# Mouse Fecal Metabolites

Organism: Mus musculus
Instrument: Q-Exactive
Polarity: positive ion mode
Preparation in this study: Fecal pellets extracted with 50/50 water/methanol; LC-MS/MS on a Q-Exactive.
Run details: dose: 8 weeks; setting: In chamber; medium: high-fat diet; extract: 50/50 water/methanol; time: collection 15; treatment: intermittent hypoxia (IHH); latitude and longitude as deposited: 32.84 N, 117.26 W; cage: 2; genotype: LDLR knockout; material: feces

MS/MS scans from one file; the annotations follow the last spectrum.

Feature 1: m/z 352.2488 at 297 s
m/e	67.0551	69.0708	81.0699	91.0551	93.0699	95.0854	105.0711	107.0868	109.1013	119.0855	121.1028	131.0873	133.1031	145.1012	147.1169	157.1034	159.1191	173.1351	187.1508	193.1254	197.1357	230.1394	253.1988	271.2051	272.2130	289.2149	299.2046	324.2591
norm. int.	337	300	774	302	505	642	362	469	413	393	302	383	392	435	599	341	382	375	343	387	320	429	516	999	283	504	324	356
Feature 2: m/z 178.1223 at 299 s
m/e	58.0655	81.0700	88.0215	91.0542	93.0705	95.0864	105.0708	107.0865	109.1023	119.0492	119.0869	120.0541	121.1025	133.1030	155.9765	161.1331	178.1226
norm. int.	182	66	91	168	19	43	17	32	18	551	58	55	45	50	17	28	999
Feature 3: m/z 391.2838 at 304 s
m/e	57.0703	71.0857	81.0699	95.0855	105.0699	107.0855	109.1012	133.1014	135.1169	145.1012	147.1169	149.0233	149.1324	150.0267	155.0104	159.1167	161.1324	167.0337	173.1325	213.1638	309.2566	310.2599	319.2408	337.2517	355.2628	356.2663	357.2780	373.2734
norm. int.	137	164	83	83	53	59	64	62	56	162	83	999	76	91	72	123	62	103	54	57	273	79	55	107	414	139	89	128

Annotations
1 (352.2488): Composition C20H34NO4+; not identified further.
Annotated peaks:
  67.0551 C5H7+
  69.0708 C5H9+
  81.0699 C6H9+
  91.0551 C7H7+
  93.0699 C7H9+
  95.0854 C7H11+
  105.0711 C8H9+
  107.0868 C8H11+
  109.1013 C8H13+
  119.0855 C9H11+
  145.1012 C11H13+
  147.1169 C11H15+
  230.1394 C11H20NO4+ loss of C9H14
  271.2051 C19H27O+ loss of CH7NO3
  272.2130 C19H28O+•
  289.2149 C19H29O2+ loss of CH5NO2
2 (178.1223): Composition C11H16NO+; not identified further.
Annotated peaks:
  58.0655 C3H8N+ loss of C8H8O
  81.0700 C6H9+ loss of C5H7NO
  91.0542 C7H7+ loss of C4H9NO
  95.0864 C7H11+ loss of C4H5NO
  107.0865 C8H11+ loss of C3H5NO
  119.0492 C8H7O+ loss of C3H9N
  178.1226 precursor
Ranked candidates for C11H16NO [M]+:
  (3-formylphenyl)methyl-trimethylazanium, C[N+](C)(C)Cc1cccc(C=O)c1: 0.27
  (2-formylphenyl)methyl-trimethylazanium, C[N+](C)(C)Cc1ccccc1C=O: 0.27
  trimethyl(phenacyl)azanium, C[N+](C)(C)CC(=O)c1ccccc1: 0.16
  (4-formylphenyl)methyl-trimethylazanium, C[N+](C)(C)Cc1ccc(C=O)cc1: 0.04
  not listed: 0.26
3 (391.2838): Composition C24H39O4+; not identified further. Likely class: Steroids and steroid derivatives.
Annotated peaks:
  57.0703 C4H9+
  71.0857 C5H11+
  81.0699 C6H9+
  95.0855 C7H11+
  105.0699 C8H9+
  107.0855 C8H11+
  109.1012 C8H13+
  133.1014 C10H13+
  135.1169 C10H15+
  145.1012 C11H13+
  147.1169 C11H15+
  149.0233 C8H5O3+
  149.1324 C11H17+
  159.1167 C12H15+
  161.1324 C12H17+
  167.0337 C8H7O4+
  173.1325 C13H17+
  213.1638 C16H21+ loss of C8H18O4
  309.2566 C23H33+ loss of CH6O4
  319.2408 C24H31+ loss of H8O4
  337.2517 C24H33O+ loss of 3 H2O
  355.2628 C24H35O2+ loss of 2 H2O
  373.2734 C24H37O3+ loss of H2O
